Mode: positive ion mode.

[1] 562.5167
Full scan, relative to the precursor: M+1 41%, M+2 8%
DOMINANT | 282.2780 [C18H36NO+]
INTERMEDIATE | 301.2939 300.2888 [C18H38NO2+] 283.2812
What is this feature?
Ion formula C36H68NO3+; adduct and structure open. Likely class: Fatty Acyls. RT = 4.9 min Collision energy 20.

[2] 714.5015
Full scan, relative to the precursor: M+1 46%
DOMINANT | 600.5052 599.5063
INTERMEDIATE | 601.5197 109.1007 [C8H13+]
MINOR | 602.5264 338.2817 [C17H41NO3P+] 263.2426 263.2287 193.1527
What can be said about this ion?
Ion formula C39H73NO8P+; adduct and structure open. RT = 4.9 min Collision energy 20.

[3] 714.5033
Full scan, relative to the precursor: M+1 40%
DOMINANT | 600.5056 599.5000
INTERMEDIATE | 602.5262 601.5400 601.5089 601.4824 [C38H65O5+ loss of CH8NO3P] 600.0640 263.2358 [C18H31O+] 189.1702 123.1208
MINOR | 598.4783 337.2704 155.0097 133.1009 [C10H13+] 123.1136 121.1025 109.1050 107.0855
Identity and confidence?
Ion formula C39H73NO8P+; adduct and structure open. Likely class: Glycerophospholipids. RT = 5.0 min Collision energy 20.

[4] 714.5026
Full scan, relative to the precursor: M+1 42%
DOMINANT | 599.5029
INTERMEDIATE | 602.5136 [C38H68NO4+ loss of CH5O4P] 601.5221 601.4967 [C35H70O5P+ loss of C4H3NO3] 600.5051 600.4825 599.5912 598.4815 337.2762 133.0924 121.1041 109.1042
MINOR | 620.4688 [C33H67NO7P+ loss of C6H6O] 263.2423 263.2320
Which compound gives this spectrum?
Ion formula C39H73NO8P+; adduct and structure open. Likely class: Glycerophospholipids. RT = 5.2 min Collision energy 20.

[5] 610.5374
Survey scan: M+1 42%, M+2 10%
DOMINANT | 575.5010 [C37H67O4+ loss of H2O + NH3] 337.2730 [C21H37O3+] 313.2725 [C19H37O3+]
INTERMEDIATE | 576.5049 338.2770 314.2758 263.2379 [C18H31O+] 123.1185 109.1022 [C8H13+]
MINOR | 577.5101 245.2286 239.2383 121.1028
What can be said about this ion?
Fragments are those of a diacylglycerol. Mass fits DG 16:0_18:2, C37H68O5, as [M+NH4]+. Chain lengths come from the fragments; sn-positions and double-bond positions are open. RT = 5.2 min Collision energy 20.

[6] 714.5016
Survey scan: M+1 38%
DOMINANT | 601.5088 [C38H67NO4+•] 600.5015 [C38H66NO4+ loss of CH7O4P] 599.5020
INTERMEDIATE | 602.5200 600.4205 [C36H59NO4P+ loss of C3H14O4] 337.2683 263.2439 135.1169 133.0981 121.1019
MINOR | 600.5414 598.4962 265.2403 161.1326 123.1159 113.0976 111.1064 109.1043
What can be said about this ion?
Ion formula C39H73NO8P+; adduct and structure open. Likely class: Glycerophospholipids. RT = 5.2 min Collision energy 20.

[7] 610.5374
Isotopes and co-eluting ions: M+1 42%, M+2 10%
DOMINANT | 575.5030 [C37H67O4+ loss of H2O + NH3] 337.2734 [C21H37O3+] 313.2736 [C19H37O3+]
INTERMEDIATE | 576.5047 338.2792 314.2760 263.2382 [C18H31O+] 109.1028
MINOR | 577.5060 257.2497 245.2304 239.2393 123.1183
What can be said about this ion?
[M+NH4]+ of DG 16:0_18:2, C37H68O5 (rule-based lipid annotation). Chain lengths come from the fragments; sn-positions and double-bond positions are open. RT = 5.2 min Collision energy 20.

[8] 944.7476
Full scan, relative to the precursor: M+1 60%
DOMINANT | 611.4615 600.5066 599.5002 [C39H67O4+] 531.4044 [C33H55O5+]
INTERMEDIATE | 893.7067 892.7064 [C56H94NO7+ loss of CH8O2] 891.6941 769.5998 [C48H81O7+ loss of C9H21NO2] 629.4667 [C38H63NO6+•] 613.4785 612.4813 [C35H66NO7+] 612.4408 572.4335 [C35H58NO5+] 571.4436 571.4175 [C32H59O8+] 532.4048 491.3759 275.2018 [C18H27O2+]
Identity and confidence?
Ion formula C57H102NO9+; adduct and structure open. Likely class: Glycerolipids. RT = 5.2 min Collision energy 20.

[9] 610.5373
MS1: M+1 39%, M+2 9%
DOMINANT | 575.5005 [C37H67O4+ loss of H2O + NH3] 337.2723 [C21H37O3+] 313.2733 [C19H37O3+]
INTERMEDIATE | 576.5037 338.2765 314.2759 123.1177 109.1027
MINOR | 577.5095 263.2402 263.2277 245.2276 [C18H29+] 239.2371 121.1028
What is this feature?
[M+NH4]+ of DG 16:0_18:2, C37H68O5 (rule-based lipid annotation). RT = 5.2 min Collision energy 20.

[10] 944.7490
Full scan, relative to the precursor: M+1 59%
DOMINANT | 613.4868 611.4641 [C39H63O5+] 600.5080 599.5024 [C39H67O4+] 532.4025 531.4018 [C33H55O5+]
INTERMEDIATE | 893.7111 [C56H95NO7+•] 892.7075 [C56H94NO7+ loss of CH8O2] 891.7057 [C57H95O7+ loss of 2 H2O + NH3] 811.6356 [C50H85NO7+•] 793.6299 769.5544 629.4764 [C39H65O6+] 572.4384 571.4483 571.4206 [C32H59O8+] 337.2738 [C21H37O3+] 275.1994 [C18H27O2+]
Annotation?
Ion formula C57H102NO9+; adduct and structure open. Likely class: Glycerolipids. RT = 5.2 min Collision energy 20.

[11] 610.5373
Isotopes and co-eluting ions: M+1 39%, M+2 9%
DOMINANT | 575.5010 [C37H67O4+ loss of H2O + NH3] 337.2735 [C21H37O3+] 313.2732 [C19H37O3+]
INTERMEDIATE | 576.5049 338.2761 314.2758 263.2374 [C18H31O+] 123.1185 109.1030
MINOR | 577.5087 245.2266 [C18H29+] 239.2396 121.1020
What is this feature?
Lipid: DG 16:0_18:2 (C37H68O5, [M+NH4]+). Chain lengths come from the fragments; sn-positions and double-bond positions are open. RT = 5.3 min Collision energy 20.

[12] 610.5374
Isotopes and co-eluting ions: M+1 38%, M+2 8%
DOMINANT | 576.5049 575.4996 337.2728 [C21H37O3+] 313.2731 [C19H37O3+]
INTERMEDIATE | 577.5065 338.2761 314.2773 263.2355 [C18H31O+] 123.1178 109.1019 [C8H13+]
MINOR | 257.2484 245.2248 239.2368 [C16H31O+] 147.1162 137.1331 121.1025 107.0859
What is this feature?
[M+NH4]+ of DG 16:0_18:2, C37H68O5 (rule-based lipid annotation). RT = 5.3 min Collision energy 20.

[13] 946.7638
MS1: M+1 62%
DOMINANT | 894.7214 [C56H96NO7+ loss of CH8O2] 893.7173 631.4923 [C39H67O6+] 614.4857 613.4832 [C39H65O5+] 600.5048 599.5023 [C39H67O4+] 532.4062 531.4036 [C33H55O5+]
INTERMEDIATE | 946.7620 [C57H104NO9+ (precursor)] 812.6484 [C51H88O7+•] 811.6373 793.6512 [C48H89O8+ loss of C9H15NO] 771.6124 [C48H83O7+ loss of C9H21NO2] 533.4117 491.3694 [C37H47+] 489.3526 [C37H45+] 277.2153 [C18H29O2+]
Identity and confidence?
Ion formula C57H104NO9+; adduct and structure open. Likely class: Glycerolipids. RT = 5.3 min Collision energy 20.

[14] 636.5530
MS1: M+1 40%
DOMINANT | 601.5153 339.2870 337.2726 [C21H37O3+]
INTERMEDIATE | 619.5204 602.5218 340.2900 338.2837 [C24H36N+] 338.2664 263.2333 135.1183 121.1043 109.1028
MINOR | 341.2979 265.2566 245.2249 [C18H29+] 123.1182 111.1152 107.0916
Which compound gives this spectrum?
diacylglycerol; DG 18:1_18:2; C39H70O5; [M+NH4]+. Chain lengths come from the fragments; sn-positions and double-bond positions are open. RT = 5.3 min Collision energy 20.

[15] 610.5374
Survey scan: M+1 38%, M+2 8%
DOMINANT | 576.5045 575.5012 [C37H67O4+ loss of H2O + NH3] 337.2719 [C21H37O3+] 313.2736 [C19H37O3+]
INTERMEDIATE | 577.5074 338.2773 314.2769 263.2366 [C18H31O+] 239.2367 [C16H31O+] 123.1180 109.1029
MINOR | 245.2273 121.1019
Best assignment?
Level 3: DG 16:0_18:2 | C37H68O5 | [M+NH4]+. RT = 5.3 min Collision energy 20.

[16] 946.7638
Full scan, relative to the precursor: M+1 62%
DOMINANT | 894.7227 [C56H96NO7+ loss of CH8O2] 893.7236 [C57H97O7+ loss of 2 H2O + NH3] 811.6353 631.4919 [C39H67O6+] 614.4875 [C39H66O5+•] 613.4792 [C39H65O5+] 599.4987 532.4071 531.4013 [C33H55O5+] 491.3704
INTERMEDIATE | 793.6318 769.5917 632.4942 615.4808 600.5108 [C39H68O4+•] 600.4882 533.4128 277.2150 [C18H29O2+]
What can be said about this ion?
Ion formula C57H104NO9+; adduct and structure open. Likely class: Glycerolipids. RT = 5.3 min Collision energy 20.

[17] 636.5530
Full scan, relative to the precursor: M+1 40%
DOMINANT | 601.5172 [C39H69O4+ loss of H2O + NH3] 339.2887 [C21H39O3+] 337.2732 [C21H37O3+]
INTERMEDIATE | 602.5228 340.2913 338.2760 263.2338 135.1179 121.1021 109.1022 [C8H13+]
MINOR | 619.5258 603.5248 341.2946 265.2529 [C18H33O+] 245.2269 149.1349 123.1182 107.0863 [C8H11+]
What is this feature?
Level 3: DG 18:1_18:2 | C39H70O5 | [M+NH4]+. RT = 5.3 min Collision energy 20.

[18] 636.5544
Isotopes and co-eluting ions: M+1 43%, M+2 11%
DOMINANT | 602.5188 601.5172 [C39H69O4+ loss of H2O + NH3] 339.2885 [C21H39O3+] 337.2730 [C21H37O3+]
INTERMEDIATE | 619.5250 603.5219 340.2924 338.2769 263.2361 [C18H31O+] 135.1170 123.1176 121.1024 109.1021 [C8H13+]
MINOR | 341.2948 265.2536 [C18H33O+] 245.2256 [C18H29+] 149.1314 107.0867
Which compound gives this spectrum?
[M+NH4]+ of DG 18:1_18:2, C39H70O5 (rule-based lipid annotation). Double-bond positions are not determined. RT = 5.3 min Collision energy 20.

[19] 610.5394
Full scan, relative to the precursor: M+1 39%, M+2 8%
DOMINANT | 576.5043 575.5016 [C37H67O4+ loss of H2O + NH3] 313.2733 [C19H37O3+]
INTERMEDIATE | 577.5120 337.2730 [C21H37O3+] 314.2780 123.1182 109.1019 [C8H13+]
MINOR | 338.2767 263.2365 [C18H31O+] 239.2362 [C16H31O+]
Identity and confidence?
diacylglycerol; DG 16:0_18:2; C37H68O5; [M+NH4]+. RT = 5.3 min Collision energy 20.

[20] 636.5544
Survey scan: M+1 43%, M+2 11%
DOMINANT | 601.5168 [C39H69O4+ loss of H2O + NH3] 339.2881 [C21H39O3+] 337.2720 [C21H37O3+]
INTERMEDIATE | 603.5205 602.5193 340.2909 338.2758 263.2369 [C18H31O+] 135.1179 121.1021 109.1026
MINOR | 619.5298 [C39H71O5+ loss of NH3] 341.2950 265.2523 [C18H33O+] 245.2261 [C18H29+] 149.1330 [C11H17+] 123.1187 107.0860 [C8H11+]
Which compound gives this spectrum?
diacylglycerol; DG 18:1_18:2; C39H70O5; [M+NH4]+. Double-bond positions are not determined. RT = 5.3 min Collision energy 20.

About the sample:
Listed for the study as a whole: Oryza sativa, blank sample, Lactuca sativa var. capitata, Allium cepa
Instrument: Waters Xevo G2 Q-Tof
This injection: tissue: seed; organism: Glycine max
Project: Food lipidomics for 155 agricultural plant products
